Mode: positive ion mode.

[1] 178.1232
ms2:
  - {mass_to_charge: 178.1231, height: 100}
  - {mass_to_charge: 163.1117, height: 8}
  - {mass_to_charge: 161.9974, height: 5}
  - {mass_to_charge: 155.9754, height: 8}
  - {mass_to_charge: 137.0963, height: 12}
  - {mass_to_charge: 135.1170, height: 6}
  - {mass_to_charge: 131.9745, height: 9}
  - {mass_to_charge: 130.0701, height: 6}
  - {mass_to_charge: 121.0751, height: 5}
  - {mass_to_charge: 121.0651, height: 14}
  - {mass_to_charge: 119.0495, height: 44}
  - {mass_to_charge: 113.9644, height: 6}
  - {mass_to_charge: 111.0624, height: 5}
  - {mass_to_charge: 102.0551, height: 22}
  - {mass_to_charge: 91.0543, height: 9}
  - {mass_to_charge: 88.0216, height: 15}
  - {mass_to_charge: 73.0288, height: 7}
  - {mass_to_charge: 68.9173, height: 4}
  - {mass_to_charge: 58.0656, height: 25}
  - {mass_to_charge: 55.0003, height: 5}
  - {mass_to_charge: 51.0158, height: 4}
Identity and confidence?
The ion is C11H16NO+. Retention 4.9 min.
Peak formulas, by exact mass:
  58.0656 = C3H8N+
  91.0543 = C7H7+
  119.0495 = C8H7O+
  121.0651 = C8H9O+
  135.1170 = C10H15+
  137.0963 = C9H13O+
  178.1231 = precursor
Structure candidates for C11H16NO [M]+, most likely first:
  26% trimethyl(phenacyl)azanium, C[N+](C)(C)CC(=O)c1ccccc1
  20% (2-formylphenyl)methyl-trimethylazanium, C[N+](C)(C)Cc1ccccc1C=O
  13% (3-formylphenyl)methyl-trimethylazanium, C[N+](C)(C)Cc1cccc(C=O)c1
  12% [(E)-2-(4-hydroxyphenyl)ethenyl]-trimethylazanium, C[N+](C)(C)C=Cc1ccc(O)cc1
  5% (4-formylphenyl)methyl-trimethylazanium, C[N+](C)(C)Cc1ccc(C=O)cc1
  24% other

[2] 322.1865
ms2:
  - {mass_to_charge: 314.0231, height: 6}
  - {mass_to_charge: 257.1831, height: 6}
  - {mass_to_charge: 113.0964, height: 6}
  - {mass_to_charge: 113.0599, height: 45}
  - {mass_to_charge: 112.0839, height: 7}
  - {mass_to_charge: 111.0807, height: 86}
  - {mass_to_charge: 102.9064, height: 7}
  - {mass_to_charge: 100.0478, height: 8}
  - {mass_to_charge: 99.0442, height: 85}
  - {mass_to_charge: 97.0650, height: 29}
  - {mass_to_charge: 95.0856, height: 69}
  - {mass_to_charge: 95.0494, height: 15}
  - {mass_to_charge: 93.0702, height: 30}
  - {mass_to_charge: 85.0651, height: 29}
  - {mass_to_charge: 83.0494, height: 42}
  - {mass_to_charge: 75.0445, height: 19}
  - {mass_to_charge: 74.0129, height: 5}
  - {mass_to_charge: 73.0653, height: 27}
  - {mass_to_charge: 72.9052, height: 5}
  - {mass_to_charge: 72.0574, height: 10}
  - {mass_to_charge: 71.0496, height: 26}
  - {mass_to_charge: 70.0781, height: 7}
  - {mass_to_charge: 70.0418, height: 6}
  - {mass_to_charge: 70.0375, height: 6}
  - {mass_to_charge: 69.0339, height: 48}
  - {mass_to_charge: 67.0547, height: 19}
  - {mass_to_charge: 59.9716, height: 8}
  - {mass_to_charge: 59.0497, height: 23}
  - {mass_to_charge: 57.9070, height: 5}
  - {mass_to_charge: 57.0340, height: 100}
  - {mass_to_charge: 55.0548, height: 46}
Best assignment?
Ion C14H28NO7+, likely [M+NH4]+ of C14H24O7; structure open. Retention 4.9 min.
Peak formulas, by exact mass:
  55.0548 = C4H7+
  57.0340 = C3H5O+
  59.0497 = C3H7O+
  67.0547 = C5H7+
  69.0339 = C4H5O+
  71.0496 = C4H7O+
  73.0653 = C4H9O+
  75.0445 = C3H7O2+
  83.0494 = C5H7O+
  85.0651 = C5H9O+
  93.0702 = C7H9+
  95.0494 = C6H7O+
  95.0856 = C7H11+
  97.0650 = C6H9O+
  99.0442 = C5H7O2+
  111.0807 = C7H11O+
  113.0599 = C6H9O2+
  113.0964 = C7H13O+
Structure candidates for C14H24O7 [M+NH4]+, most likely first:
  7% OCC(COCC1CO1)(COCC1CO1)COCC1CO1
  3% 1,2,4-tris(oxiran-2-ylmethoxy)pentan-3-ol, CC(OCC1CO1)C(O)C(COCC1CO1)OCC1CO1
  90% other

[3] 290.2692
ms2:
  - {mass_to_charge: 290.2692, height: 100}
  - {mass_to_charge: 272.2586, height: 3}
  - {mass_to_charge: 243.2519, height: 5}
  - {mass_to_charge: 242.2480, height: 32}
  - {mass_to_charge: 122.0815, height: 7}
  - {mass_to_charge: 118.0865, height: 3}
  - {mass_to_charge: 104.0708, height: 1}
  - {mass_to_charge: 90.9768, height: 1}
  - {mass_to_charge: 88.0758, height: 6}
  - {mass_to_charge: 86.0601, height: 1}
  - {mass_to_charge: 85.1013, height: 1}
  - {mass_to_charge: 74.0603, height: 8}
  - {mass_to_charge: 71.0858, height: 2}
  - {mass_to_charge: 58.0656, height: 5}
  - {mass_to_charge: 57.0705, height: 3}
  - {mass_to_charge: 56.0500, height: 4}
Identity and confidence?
The ion is C16H36NO3+. Retention 5.0 min.
Peak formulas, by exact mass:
  56.0500 = C3H6N+
  57.0705 = C4H9+
  58.0656 = C3H8N+
  71.0858 = C5H11+
  74.0603 = C3H8NO+
  85.1013 = C6H13+
  88.0758 = C4H10NO+
  118.0865 = C5H12NO2+
  122.0815 = C4H12NO3+
  242.2480 = C15H32NO+
  272.2586 = C16H34NO2+
  290.2692 = precursor

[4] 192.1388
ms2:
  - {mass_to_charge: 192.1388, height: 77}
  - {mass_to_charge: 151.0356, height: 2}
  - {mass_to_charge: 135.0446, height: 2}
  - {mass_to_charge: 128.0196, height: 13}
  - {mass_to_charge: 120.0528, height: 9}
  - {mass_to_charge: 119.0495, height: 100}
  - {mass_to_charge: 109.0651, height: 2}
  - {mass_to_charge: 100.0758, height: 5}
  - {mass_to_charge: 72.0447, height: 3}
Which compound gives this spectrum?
The ion is C12H18NO+. Retention 5.0 min.
Peak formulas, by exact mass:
  100.0758 = C5H10NO+
  119.0495 = C8H7O+
  192.1388 = precursor

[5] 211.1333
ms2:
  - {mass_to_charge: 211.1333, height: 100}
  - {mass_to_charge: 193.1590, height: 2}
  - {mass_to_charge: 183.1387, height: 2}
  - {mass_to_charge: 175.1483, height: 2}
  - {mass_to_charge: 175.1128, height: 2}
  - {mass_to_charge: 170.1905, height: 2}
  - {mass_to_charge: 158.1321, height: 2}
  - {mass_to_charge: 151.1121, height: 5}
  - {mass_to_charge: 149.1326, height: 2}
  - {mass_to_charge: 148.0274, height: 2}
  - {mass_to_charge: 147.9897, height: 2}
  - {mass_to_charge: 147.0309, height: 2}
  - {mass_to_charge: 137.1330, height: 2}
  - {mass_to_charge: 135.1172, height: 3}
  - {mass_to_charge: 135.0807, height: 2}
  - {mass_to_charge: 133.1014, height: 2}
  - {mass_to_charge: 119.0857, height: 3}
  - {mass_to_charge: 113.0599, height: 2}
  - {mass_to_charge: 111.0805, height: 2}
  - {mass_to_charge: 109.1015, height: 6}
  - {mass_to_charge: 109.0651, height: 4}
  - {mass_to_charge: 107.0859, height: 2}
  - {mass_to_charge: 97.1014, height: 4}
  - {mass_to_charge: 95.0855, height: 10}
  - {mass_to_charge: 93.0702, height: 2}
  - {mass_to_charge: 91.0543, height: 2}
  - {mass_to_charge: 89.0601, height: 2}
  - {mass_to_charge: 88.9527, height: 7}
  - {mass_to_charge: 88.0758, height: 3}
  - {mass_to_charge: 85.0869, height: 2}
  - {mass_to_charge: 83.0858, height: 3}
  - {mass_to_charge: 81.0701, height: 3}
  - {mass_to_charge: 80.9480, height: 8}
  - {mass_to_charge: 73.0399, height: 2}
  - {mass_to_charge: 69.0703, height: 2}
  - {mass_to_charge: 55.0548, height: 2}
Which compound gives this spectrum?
The ion is C12H19O3+. Retention 5.1 min.
Peak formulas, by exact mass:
  55.0548 = C4H7+
  69.0703 = C5H9+
  81.0701 = C6H9+
  83.0858 = C6H11+
  91.0543 = C7H7+
  93.0702 = C7H9+
  95.0855 = C7H11+
  97.1014 = C7H13+
  107.0859 = C8H11+
  109.0651 = C7H9O+
  109.1015 = C8H13+
  111.0805 = C7H11O+
  113.0599 = C6H9O2+
  119.0857 = C9H11+
  133.1014 = C10H13+
  135.0807 = C9H11O+
  135.1172 = C10H15+
  137.1330 = C10H17+
  149.1326 = C11H17+
  151.1121 = C10H15O+
  175.1128 = C12H15O+
  183.1387 = C11H19O2+
  211.1333 = precursor

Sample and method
Sample origin: Rattus norvegicus
Instrument: Q Exactive
Sex: male
Study: Nicotine Feeding Response Metabolomics
Keywords: nicotine, untargetted metabolomics
